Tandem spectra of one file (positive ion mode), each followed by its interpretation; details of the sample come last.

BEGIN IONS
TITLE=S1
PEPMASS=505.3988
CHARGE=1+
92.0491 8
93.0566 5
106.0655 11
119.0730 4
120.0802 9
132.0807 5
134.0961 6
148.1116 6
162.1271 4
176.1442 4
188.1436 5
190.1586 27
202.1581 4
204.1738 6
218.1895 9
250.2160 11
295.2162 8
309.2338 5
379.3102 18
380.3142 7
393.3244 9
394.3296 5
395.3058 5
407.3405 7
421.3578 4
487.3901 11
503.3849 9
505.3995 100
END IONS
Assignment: Tentative composition C30H53N2O4+. Confidence 0.70. Retention time: 7.2 min.
Annotated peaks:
505.3995 precursor
487.3901 C30H51N2O3+ (loss of H2O)
421.3578 C29H45N2+ (loss of CH8O4)
407.3405 C28H43N2+ (loss of C2H10O4)
394.3296 C24H44NO3+
393.3244 C27H41N2+
250.2160 C16H28NO+
218.1895 C15H24N+
204.1738 C14H22N+
202.1581 C14H20N+
188.1436 C13H18N+
176.1442 C12H18N+
162.1271 C11H16N+
148.1116 C10H14N+
134.0961 C9H12N+
132.0807 C9H10N+
106.0655 C7H8N+
92.0491 C6H6N+

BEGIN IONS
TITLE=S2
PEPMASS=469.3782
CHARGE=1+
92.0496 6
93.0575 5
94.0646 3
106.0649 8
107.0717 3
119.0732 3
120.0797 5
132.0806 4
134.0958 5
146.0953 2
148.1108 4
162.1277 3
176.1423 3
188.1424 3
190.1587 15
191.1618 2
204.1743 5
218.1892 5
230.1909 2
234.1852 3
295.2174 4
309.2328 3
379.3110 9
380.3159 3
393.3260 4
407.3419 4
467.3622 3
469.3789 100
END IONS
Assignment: Ion formula C30H49N2O2+; adduct and structure open. Confidence 0.95. Retention time: 7.3 min.
Annotated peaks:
469.3789 precursor
407.3419 C28H43N2+ (loss of C2H6O2)
393.3260 C27H41N2+ (loss of C3H8O2)
379.3110 C26H39N2+ (loss of C4H10O2)
309.2328 C21H29N2+
295.2174 C20H27N2+
234.1852 C15H24NO+
230.1909 C16H24N+
218.1892 C15H24N+
204.1743 C14H22N+
188.1424 C13H18N+
176.1423 C12H18N+
162.1277 C11H16N+
148.1108 C10H14N+
146.0953 C10H12N+
134.0958 C9H12N+
132.0806 C9H10N+
106.0649 C7H8N+
94.0646 C6H8N+
92.0496 C6H6N+

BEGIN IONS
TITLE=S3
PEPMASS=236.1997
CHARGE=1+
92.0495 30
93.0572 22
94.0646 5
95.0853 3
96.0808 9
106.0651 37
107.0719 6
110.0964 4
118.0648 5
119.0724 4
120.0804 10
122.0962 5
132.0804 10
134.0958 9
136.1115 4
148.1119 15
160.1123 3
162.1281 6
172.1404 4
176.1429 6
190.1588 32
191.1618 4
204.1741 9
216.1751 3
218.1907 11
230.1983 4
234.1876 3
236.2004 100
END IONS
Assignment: Ion formula C15H26NO+; adduct and structure open. Confidence 0.99. Retention time: 8.0 min.
Annotated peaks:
236.2004 precursor
218.1907 C15H24N+ (loss of H2O)
204.1741 C14H22N+ (loss of CH4O)
176.1429 C12H18N+ (loss of C3H8O)
162.1281 C11H16N+ (loss of C4H10O)
148.1119 C10H14N+ (loss of C5H12O)
136.1115 C9H14N+
134.0958 C9H12N+
122.0962 C8H12N+
118.0648 C8H8N+
110.0964 C7H12N+
106.0651 C7H8N+
96.0808 C6H10N+
95.0853 C7H11+
94.0646 C6H8N+
92.0495 C6H6N+

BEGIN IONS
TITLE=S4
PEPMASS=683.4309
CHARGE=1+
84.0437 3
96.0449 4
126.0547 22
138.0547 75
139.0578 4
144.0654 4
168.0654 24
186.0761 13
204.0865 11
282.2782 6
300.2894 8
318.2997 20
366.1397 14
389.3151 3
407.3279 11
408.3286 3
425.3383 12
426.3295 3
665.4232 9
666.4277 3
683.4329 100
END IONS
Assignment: Ion C32H63N2O13+, likely [M+H]+ of C32H62N2O13; structure open. Confidence 0.96. Retention time: 8.0 min.
Annotated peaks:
683.4329 precursor
665.4232 C32H61N2O12+ (loss of H2O)
366.1397 C14H24NO10+
318.2997 C18H40NO3+
300.2894 C18H38NO2+
282.2782 C18H36NO+
204.0865 C8H14NO5+
186.0761 C8H12NO4+
168.0654 C8H10NO3+
144.0654 C6H10NO3+
138.0547 C7H8NO2+
126.0547 C6H8NO2+
96.0449 C5H6NO+
84.0437 C4H6NO+

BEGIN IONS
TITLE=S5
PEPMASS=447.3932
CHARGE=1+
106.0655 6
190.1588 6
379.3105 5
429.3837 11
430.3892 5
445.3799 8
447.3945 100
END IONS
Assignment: Tentative composition C28H51N2O2+. Confidence 0.86. Retention time: 8.4 min.
Annotated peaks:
447.3945 precursor
429.3837 C28H49N2O+ (loss of H2O)
106.0655 C7H8N+

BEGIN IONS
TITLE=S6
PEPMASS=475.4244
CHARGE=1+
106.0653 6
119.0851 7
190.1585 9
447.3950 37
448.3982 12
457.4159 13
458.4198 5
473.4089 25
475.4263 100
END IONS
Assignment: Tentative composition C30H55N2O2+. Confidence 0.75. Retention time: 8.9 min.
Annotated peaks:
475.4263 precursor
457.4159 C30H53N2O+ (loss of H2O)
447.3950 C28H51N2O2+ (loss of C2H4)
119.0851 C9H11+
106.0653 C7H8N+

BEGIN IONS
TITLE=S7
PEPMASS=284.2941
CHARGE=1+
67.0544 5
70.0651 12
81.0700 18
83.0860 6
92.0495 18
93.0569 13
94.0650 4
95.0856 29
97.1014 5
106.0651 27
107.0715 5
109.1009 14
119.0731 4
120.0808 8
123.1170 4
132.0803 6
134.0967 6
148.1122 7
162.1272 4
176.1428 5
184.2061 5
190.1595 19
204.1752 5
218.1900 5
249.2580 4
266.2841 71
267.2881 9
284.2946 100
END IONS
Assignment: Ion C18H38NO+, likely [M+H]+ of C18H37NO; structure open. Confidence 0.86. Retention time: 9.2 min.
Annotated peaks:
284.2946 precursor
266.2841 C18H36N+ (loss of H2O)
249.2580 C18H33+ (loss of H2O + NH3)
184.2061 C12H26N+
123.1170 C9H15+
109.1009 C8H13+
97.1014 C7H13+
95.0856 C7H11+
83.0860 C6H11+
81.0700 C6H9+
70.0651 C4H8N+
67.0544 C5H7+

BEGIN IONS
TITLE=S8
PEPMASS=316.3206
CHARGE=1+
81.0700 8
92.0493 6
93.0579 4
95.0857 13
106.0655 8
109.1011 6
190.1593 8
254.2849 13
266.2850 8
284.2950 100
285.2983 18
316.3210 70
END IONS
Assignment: Ion C19H42NO2+, likely [M+H]+ of C19H41NO2; structure open. Likely class: Organooxygen compounds. Confidence 0.99. Retention time: 9.9 min.
Annotated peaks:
316.3210 precursor
284.2950 C18H38NO+ (loss of CH4O)
266.2850 C18H36N+ (loss of CH6O2)
254.2849 C17H36N+ (loss of C2H6O2)
109.1011 C8H13+
95.0857 C7H11+
81.0700 C6H9+

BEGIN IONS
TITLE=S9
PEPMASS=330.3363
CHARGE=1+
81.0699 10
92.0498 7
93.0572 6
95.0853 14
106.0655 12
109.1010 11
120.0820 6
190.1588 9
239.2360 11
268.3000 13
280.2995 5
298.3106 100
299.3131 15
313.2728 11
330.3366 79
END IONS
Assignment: Ion formula C20H44NO2+; adduct and structure open. Confidence 0.90. Retention time: 11.0 min.
Annotated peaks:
330.3366 precursor
298.3106 C19H40NO+ (loss of CH4O)
280.2995 C19H38N+ (loss of CH6O2)
268.3000 C18H38N+ (loss of C2H6O2)
109.1010 C8H13+
95.0853 C7H11+
81.0699 C6H9+

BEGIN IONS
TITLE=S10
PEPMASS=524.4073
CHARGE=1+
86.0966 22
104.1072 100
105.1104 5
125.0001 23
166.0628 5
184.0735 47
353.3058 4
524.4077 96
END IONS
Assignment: Ion C27H59NO6P+, likely [M+H]+ of C27H58NO6P; structure open. Confidence 0.92. Retention time: 12.6 min.
Annotated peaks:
524.4077 precursor
184.0735 C5H15NO4P+
166.0628 C5H13NO3P+
125.0001 C2H6O4P+
104.1072 C5H14NO+
86.0966 C5H12N+

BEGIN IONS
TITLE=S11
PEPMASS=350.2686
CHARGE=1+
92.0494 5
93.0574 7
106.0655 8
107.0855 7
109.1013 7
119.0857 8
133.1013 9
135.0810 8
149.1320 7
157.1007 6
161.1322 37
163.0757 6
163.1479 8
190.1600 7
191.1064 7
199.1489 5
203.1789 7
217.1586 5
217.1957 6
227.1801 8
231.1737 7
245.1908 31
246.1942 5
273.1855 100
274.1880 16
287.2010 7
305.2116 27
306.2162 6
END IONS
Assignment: Ion formula C21H36NO3+; adduct and structure open. Confidence 0.99. Retention time: 13.0 min.
Annotated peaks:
305.2116 C19H29O3+ (loss of C2H7N)
287.2010 C19H27O2+ (loss of C2H9NO)
273.1855 C18H25O2+ (loss of C3H11NO)
245.1908 C17H25O+
231.1737 C16H23O+
217.1957 C16H25+
217.1586 C15H21O+
203.1789 C15H23+
191.1064 C12H15O2+
163.1479 C12H19+
163.0757 C10H11O2+
161.1322 C12H17+
157.1007 C12H13+
149.1320 C11H17+
135.0810 C9H11O+
133.1013 C10H13+
119.0857 C9H11+
109.1013 C8H13+
107.0855 C8H11+
106.0655 C7H8N+
92.0494 C6H6N+

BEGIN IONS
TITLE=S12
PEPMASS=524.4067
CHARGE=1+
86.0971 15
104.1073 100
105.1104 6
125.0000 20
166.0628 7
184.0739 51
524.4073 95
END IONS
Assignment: Ion formula C27H59NO6P+; adduct and structure open. Confidence 1.00. Retention time: 13.2 min.
Annotated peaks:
524.4073 precursor
184.0739 C5H15NO4P+
166.0628 C5H13NO3P+
125.0000 C2H6O4P+
104.1073 C5H14NO+
86.0971 C5H12N+

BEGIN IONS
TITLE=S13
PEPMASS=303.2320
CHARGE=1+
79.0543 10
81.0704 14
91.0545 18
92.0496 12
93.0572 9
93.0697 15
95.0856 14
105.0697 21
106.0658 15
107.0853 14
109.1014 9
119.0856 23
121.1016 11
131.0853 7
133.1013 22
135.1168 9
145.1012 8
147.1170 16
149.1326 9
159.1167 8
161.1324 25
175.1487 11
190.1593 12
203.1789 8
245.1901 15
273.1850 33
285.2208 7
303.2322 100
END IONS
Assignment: C20H31O2+ fits the precursor and fragments; [M+H]+ of C20H30O2. Structure not assigned. Retention time: 13.5 min.
Annotated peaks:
303.2322 precursor
285.2208 C20H29O+ (loss of H2O)
273.1850 C18H25O2+ (loss of C2H6)
245.1901 C17H25O+ (loss of C3H6O)
203.1789 C15H23+
175.1487 C13H19+
161.1324 C12H17+
159.1167 C12H15+
149.1326 C11H17+
147.1170 C11H15+
145.1012 C11H13+
135.1168 C10H15+
133.1013 C10H13+
131.0853 C10H11+
121.1016 C9H13+
119.0856 C9H11+
109.1014 C8H13+
107.0853 C8H11+
105.0697 C8H9+
95.0856 C7H11+
93.0697 C7H9+
91.0545 C7H7+
81.0704 C6H9+
79.0543 C6H7+

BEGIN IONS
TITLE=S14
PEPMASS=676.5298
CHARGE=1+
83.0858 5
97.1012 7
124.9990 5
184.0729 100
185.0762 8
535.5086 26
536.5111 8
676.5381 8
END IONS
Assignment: Ion formula C37H75NO7P+; adduct and structure open. Likely class: Glycerophospholipids. Confidence 1.00. Retention time: 16.3 min.
Annotated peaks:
535.5086 C35H67O3+
184.0729 C5H15NO4P+
124.9990 C2H6O4P+
97.1012 C7H13+
83.0858 C6H11+

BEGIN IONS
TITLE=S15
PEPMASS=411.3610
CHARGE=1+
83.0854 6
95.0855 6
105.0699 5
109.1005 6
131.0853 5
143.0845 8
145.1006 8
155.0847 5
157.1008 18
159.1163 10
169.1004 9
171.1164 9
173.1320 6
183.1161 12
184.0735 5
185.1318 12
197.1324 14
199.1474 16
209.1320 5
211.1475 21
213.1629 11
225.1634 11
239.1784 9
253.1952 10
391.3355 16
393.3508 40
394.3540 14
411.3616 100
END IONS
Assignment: Ion formula C29H47O+; adduct and structure open. Confidence 0.99. Retention time: 16.9 min.
Annotated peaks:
411.3616 precursor
393.3508 C29H45+ (loss of H2O)
253.1952 C19H25+
239.1784 C18H23+
225.1634 C17H21+
213.1629 C16H21+
211.1475 C16H19+
209.1320 C16H17+
199.1474 C15H19+
197.1324 C15H17+
185.1318 C14H17+
183.1161 C14H15+
173.1320 C13H17+
171.1164 C13H15+
169.1004 C13H13+
159.1163 C12H15+
157.1008 C12H13+
155.0847 C12H11+
145.1006 C11H13+
143.0845 C11H11+
131.0853 C10H11+
109.1005 C8H13+
105.0699 C8H9+
95.0855 C7H11+
83.0854 C6H11+

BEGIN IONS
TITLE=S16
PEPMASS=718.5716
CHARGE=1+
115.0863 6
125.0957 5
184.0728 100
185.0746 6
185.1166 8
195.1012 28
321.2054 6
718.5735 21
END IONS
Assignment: [M+H]+ of PC O-32:1, C40H80NO7P (rule-based lipid annotation). Retention time: 18.0 min.
Annotated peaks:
718.5735 precursor
321.2054 C19H29O4+
195.1012 C11H15O3+
185.1166 C10H17O3+
184.0728 C5H15NO4P+
125.0957 C8H13O+

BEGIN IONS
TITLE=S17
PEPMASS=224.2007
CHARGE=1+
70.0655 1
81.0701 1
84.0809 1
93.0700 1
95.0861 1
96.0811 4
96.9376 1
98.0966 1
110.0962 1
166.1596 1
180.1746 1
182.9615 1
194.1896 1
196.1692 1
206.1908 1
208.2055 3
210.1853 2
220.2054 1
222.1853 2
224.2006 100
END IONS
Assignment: Ion formula C14H26NO+; adduct and structure open. Confidence 0.99. Retention time: 21.7 min.
Annotated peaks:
224.2006 precursor
210.1853 C13H24NO+ (loss of CH2)
206.1908 C14H24N+ (loss of H2O)
196.1692 C12H22NO+ (loss of C2H4)
194.1896 C13H24N+ (loss of CH2O)
180.1746 C12H22N+ (loss of C2H4O)
166.1596 C11H20N+ (loss of C3H6O)
110.0962 C7H12N+
98.0966 C6H12N+
96.0811 C6H10N+
95.0861 C7H11+
93.0700 C7H9+
84.0809 C5H10N+
81.0701 C6H9+
70.0655 C4H8N+

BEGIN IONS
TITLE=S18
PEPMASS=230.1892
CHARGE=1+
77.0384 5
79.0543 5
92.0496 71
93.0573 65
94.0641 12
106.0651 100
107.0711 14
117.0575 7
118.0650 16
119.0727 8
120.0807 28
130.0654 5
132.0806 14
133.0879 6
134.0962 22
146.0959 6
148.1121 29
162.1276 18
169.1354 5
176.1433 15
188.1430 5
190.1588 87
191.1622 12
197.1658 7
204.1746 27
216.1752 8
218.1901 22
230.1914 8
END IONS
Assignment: Ion formula C16H24N+; adduct and structure open. Confidence 0.97. Retention time: 21.9 min.
Annotated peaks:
230.1914 precursor
216.1752 C15H22N+ (loss of CH2)
204.1746 C14H22N+ (loss of C2H2)
188.1430 C13H18N+ (loss of C3H6)
176.1433 C12H18N+ (loss of C4H6)
162.1276 C11H16N+ (loss of C5H8)
148.1121 C10H14N+ (loss of C6H10)
146.0959 C10H12N+ (loss of C6H12)
134.0962 C9H12N+ (loss of C7H12)
132.0806 C9H10N+ (loss of C7H14)
130.0654 C9H8N+
118.0650 C8H8N+
106.0651 C7H8N+
94.0641 C6H8N+
92.0496 C6H6N+
79.0543 C6H7+
77.0384 C6H5+

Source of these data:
Organism: Xestospongia (sponge)
Setting: Solomon Islands
Extract: dichloromethane-methanol (1:1)
Method: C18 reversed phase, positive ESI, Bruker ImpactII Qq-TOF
Material: frozen sponge tissue
Dataset: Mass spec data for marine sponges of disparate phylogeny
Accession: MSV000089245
